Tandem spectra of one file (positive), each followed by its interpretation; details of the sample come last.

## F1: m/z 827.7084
95.0854 3 C7H11+
97.1009 1 C7H13+
109.1012 2 C8H13+
111.1167 1 C8H15+
121.1008 1
123.1165 2 C9H15+
135.1168 1
137.1323 1 C10H17+
184.0729 3 C9H12O4+•
211.2054 1 C14H27O+
239.2365 2 C16H31O+
265.2523 2 C18H33O+
339.0948 1
523.4714 15
545.4531 12
549.4870 17
551.5017 2
571.4687 18 C35H64NaO4+
573.4841 2
577.5181 14
599.5005 14 C37H68NaO4+
827.7091 100 C51H96NaO6+ (precursor)
Which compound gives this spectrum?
C51H96NaO6+; most likely C51H96O6 as [M+Na]+. No structure assigned. Likely class: Glycerolipids. Elutes at 4058 s.

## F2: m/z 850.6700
100.0779 5
135.9995 5
147.0738 6
166.1261 6
184.0727 34 C5H15NO4P+
184.9034 5
414.7001 5
850.6737 100 C50H93NO7P+ (precursor)
Annotation?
Lipid: PC O-42:5 (C50H92NO7P, [M+H]+). Elutes at 3418 s.

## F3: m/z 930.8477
289.2389 6
341.3185 2
345.3707 2
579.5759 7
601.6006 3
603.6021 8
605.6927 3
607.6246 40
629.6190 100 C43H81O2+
631.6324 18
657.7191 7
895.8848 12
913.9048 60
Identity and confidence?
Ion formula C59H112NO6+; adduct and structure open. Likely class: Glycerolipids. Elutes at 4256 s.

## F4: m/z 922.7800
295.2251 3
313.2399 5
339.3023 3
369.3013 2
575.4985 48
576.5203 7 C33H70NO6+
577.5108 7
601.5350 3
603.5341 3
623.5028 35 C41H67O4+
651.5255 40
887.7651 5
905.7635 100 C59H101O6+ loss of NH3
906.4826 4
Which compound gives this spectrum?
Lipid: TG 56:7 (C59H100O6, [M+NH4]+). Elutes at 3946 s.

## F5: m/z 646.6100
109.8815 3
149.0070 2
212.8339 2
232.7419 3
243.8189 3
252.2684 28 C17H34N+
253.8720 3
264.2684 100 C18H34N+
282.2789 17 C18H36NO+
453.5262 3
628.6044 5 C42H78NO2+ loss of H2O
What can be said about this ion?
ceramide; Cer 18:1;O2/24:2; C42H79NO3; [M+H]+. Double-bond positions are not determined. Elutes at 3359 s.

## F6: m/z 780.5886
91.0543 2
93.0699 5 C7H9+
95.0854 7 C7H11+
105.0699 3
107.0855 4 C8H11+
109.1011 4
119.0854 5 C9H11+
121.1011 6 C9H13+
131.0852 2
133.1009 3
135.1167 4 C10H15+
184.0731 5 C5H15NO4P+
294.3152 14 C20H40N+
389.3045 100 C25H41O3+
392.2919 25 C20H43NO4P+
Best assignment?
Ion formula C45H83NO7P+; adduct and structure open. Likely class: Glycerophospholipids. Elutes at 3136 s.

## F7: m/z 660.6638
264.2680 10 C18H34N+
280.2993 12 C19H38N+
292.2993 100 C20H38N+
310.3098 18 C20H40NO+
368.3876 2
What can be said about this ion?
Ion formula C44H86NO2+; adduct and structure open. Elutes at 3783 s.

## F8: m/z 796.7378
95.0854 79 C7H11+
97.1010 24 C7H13+
109.1009 58 C8H13+
111.1165 13 C8H15+
123.1165 33 C9H15+
125.1322 5 C9H17+
137.1321 15 C10H17+
151.1472 5 C11H19+
165.1629 3
184.0729 91
185.0767 3
211.2046 13 C14H27O+
221.2262 4
239.2363 23 C16H31O+
285.2436 3
313.2739 4 C19H37O3+
438.7060 2
495.4445 3
523.4711 100 C33H63O4+
537.4750 3
551.5026 47 C35H67O4+
Best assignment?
Level 3: TG 46:0 | C49H94O6 | [M+NH4]+. Elutes at 4068 s.

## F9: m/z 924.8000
295.1638 3
313.1898 10
339.2967 3
551.5829 3
577.5170 100 C37H69O4+
603.5482 16 C43H71O+
605.5443 25
623.5195 9
625.5388 30 C38H73O6+
651.5262 26
653.6201 5 C45H81O2+
889.7568 5
907.8022 96 C59H105NO5+•
What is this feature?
Ion formula C59H106NO6+; adduct and structure open. Likely class: Glycerolipids. Elutes at 4067 s.

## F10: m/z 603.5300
93.0699 27 C7H9+
95.0854 100 C7H11+
97.0648 5 C6H9O+
97.1011 51 C7H13+
107.0854 25 C8H11+
109.1010 60 C8H13+
111.0803 6 C7H11O+
111.1167 18 C8H15+
121.1010 61 C9H13+
123.1166 22 C9H15+
135.1166 56 C10H15+
137.1322 8 C10H17+
139.1114 4 C9H15O+
149.1322 25 C11H17+
151.1479 6 C11H19+
153.1272 4 C10H17O+
163.1478 9 C12H19+
165.1633 6 C12H21+
177.1634 4 C13H21+
247.2414 9 C18H31+
265.2520 10 C18H33O+
603.5319 4 C39H71O4+ (precursor)
Identity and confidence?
Ion formula C39H71O4+; adduct and structure open. Elutes at 4111 s.

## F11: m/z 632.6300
95.0855 6 C7H11+
97.1012 5 C7H13+
109.1011 4 C8H13+
111.1168 2
121.1012 2
123.1168 2
252.2682 4 C17H34N+
253.2716 4
264.2684 41 C18H34N+
265.2717 42
266.2843 100 C18H36N+
282.2790 6 C18H36NO+
283.2821 6
284.2953 4 C18H38NO+
614.6230 9 C42H80NO+ loss of H2O
632.6319 2 C42H82NO2+ (precursor)
Best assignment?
Head-group and chain ions give ceramide: Cer 18:1;O2/24:0, C42H83NO3, [M+H-H2O]+. Elutes at 3448 s.

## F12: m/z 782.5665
146.9815 47 C2H5NaO4P+
184.0729 100
420.0133 2
467.2510 2
537.4876 2
577.5170 18
599.4996 31
723.4928 4 C39H73NaO8P+ loss of C3H9N
Annotation?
Ion formula C42H82NNaO8P+; adduct and structure open. Elutes at 4879 s.

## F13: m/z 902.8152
289.2003 7 C15H29O5+
313.2184 2
551.4993 5
575.5677 3
577.5872 4
579.5741 49 C41H73N+•
601.5303 62
603.5342 100 C39H71O4+
604.3038 5
605.5656 11
629.5646 56
631.5342 3
867.8080 20
884.8665 2
885.8267 80
Identity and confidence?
Ion formula C57H108NO6+; adduct and structure open. Elutes at 4187 s.

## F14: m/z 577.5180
93.0699 6 C7H9+
95.0855 66 C7H11+
97.1011 32 C7H13+
99.0805 3
107.0853 6 C8H11+
109.1010 47 C8H13+
111.1167 13 C8H15+
113.0961 2
121.1010 25 C9H13+
123.1167 24 C9H15+
125.1323 4 C9H17+
135.1167 25 C10H15+
137.1323 11 C10H17+
149.1323 13 C11H17+
151.1479 8 C11H19+
163.1477 7 C12H19+
165.1635 7 C12H21+
221.2264 3 C16H29+
239.2365 13 C16H31O+
247.2419 9 C18H31+
265.2520 22 C18H33O+
577.5181 100 C37H69O4+ (precursor)
Best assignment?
Ion formula C37H69O4+; adduct and structure open. Likely class: Glycerolipids. Elutes at 4109 s.

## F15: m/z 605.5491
93.0698 6 C7H9+
95.0855 61 C7H11+
97.1011 36 C7H13+
107.0853 6 C8H11+
109.1010 42 C8H13+
111.0806 3 C7H11O+
111.1167 18 C8H15+
121.1010 25 C9H13+
123.1166 23 C9H15+
125.1325 4 C9H17+
135.1166 25 C10H15+
137.1323 11 C10H17+
149.1323 13 C11H17+
151.1478 7 C11H19+
153.1273 3 C10H17O+
163.1478 5 C12H19+
165.1635 5 C12H21+
247.2417 11 C18H31+
249.2568 3 C18H33+
265.2521 23 C18H33O+
267.2679 7 C18H35O+
605.5490 100 C39H73O4+ (precursor)
Identity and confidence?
Ion formula C39H73O4+; adduct and structure open. Likely class: Glycerolipids. Elutes at 3445 s.

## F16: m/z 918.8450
549.5799 4
563.5034 8 C36H67O4+
577.5513 32
589.5592 2
591.5547 46
603.5641 14
605.5661 70
606.2436 2
617.5770 58 C40H75NO3+•
618.9798 2
619.6006 100 C41H79O3+
631.5934 19
633.5674 9
645.6064 40 C42H79NO3+•
647.6888 3
659.7115 3
782.5953 2
901.8773 41
Best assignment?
Ion formula C58H112NO6+; adduct and structure open. Likely class: Glycerolipids. Elutes at 4243 s.

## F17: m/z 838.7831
537.5170 23
551.5364 60 C36H71O3+
565.5446 100
566.1725 5
579.5676 16 C38H75O3+
593.6583 3
653.6018 4
What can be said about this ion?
Ion formula C52H104NO6+; adduct and structure open. Elutes at 4238 s.

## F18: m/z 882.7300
184.0731 100 C5H15NO4P+
185.0768 10
186.0776 4
882.7250 25 C52H101NO7P+ (precursor)
Which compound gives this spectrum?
Level 3: PC O-44:3 | C52H100NO7P | [M+H]+. Elutes at 3665 s.

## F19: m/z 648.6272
252.2682 28 C17H34N+
264.2682 100 C18H34N+
282.2787 16 C18H36NO+
630.6174 2
Identity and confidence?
[M+H]+ of Cer 18:1;O2/24:1, C42H81NO3 (rule-based lipid annotation). Double-bond positions are not determined. Elutes at 3561 s.

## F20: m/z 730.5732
339.2896 24 C21H39O3+
364.2596 7 C18H39NO4P+
367.3167 2
392.2820 100
392.9152 4
712.6033 13
What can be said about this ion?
Ion formula C41H81NO7P+; adduct and structure open. Likely class: Glycerophospholipids. Elutes at 3218 s.

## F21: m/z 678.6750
95.0854 4
97.1011 3
109.1009 3
111.1169 2
123.1166 2
184.0729 3
268.2997 2
284.2945 3
294.3150 26 C20H40N+
296.3304 5 C20H42N+
312.3257 45 C20H42NO+
330.3361 6 C20H44NO2+
349.3463 2
366.3716 3
384.3831 5 C24H50NO2+
642.6536 6 C44H84NO+ loss of 2 H2O
660.6645 100 C44H86NO2+ loss of H2O
678.6743 71 C44H88NO3+ (precursor)
What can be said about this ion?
C44H88NO3+; most likely C44H87NO3 as [M+H]+. No structure assigned. Likely class: Sphingolipids. Elutes at 3664 s.

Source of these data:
Source: Homo sapiens
MS platform: LTQ Orbitrap Velos
Study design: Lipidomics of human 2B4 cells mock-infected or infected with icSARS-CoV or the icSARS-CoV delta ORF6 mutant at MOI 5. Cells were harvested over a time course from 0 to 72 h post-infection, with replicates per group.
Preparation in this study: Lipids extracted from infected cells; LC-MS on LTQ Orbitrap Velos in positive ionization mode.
This injection: treatment: icSARS-CoV delta ORF6 mutant infection; material: cells; method: lipidomics, positive ionization, LTQ Orbitrap Velos; dose: MOI 5; strain: 2B4; time: 60 h post-infection
Dataset: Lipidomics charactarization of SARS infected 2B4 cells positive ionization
Keywords: proteomics
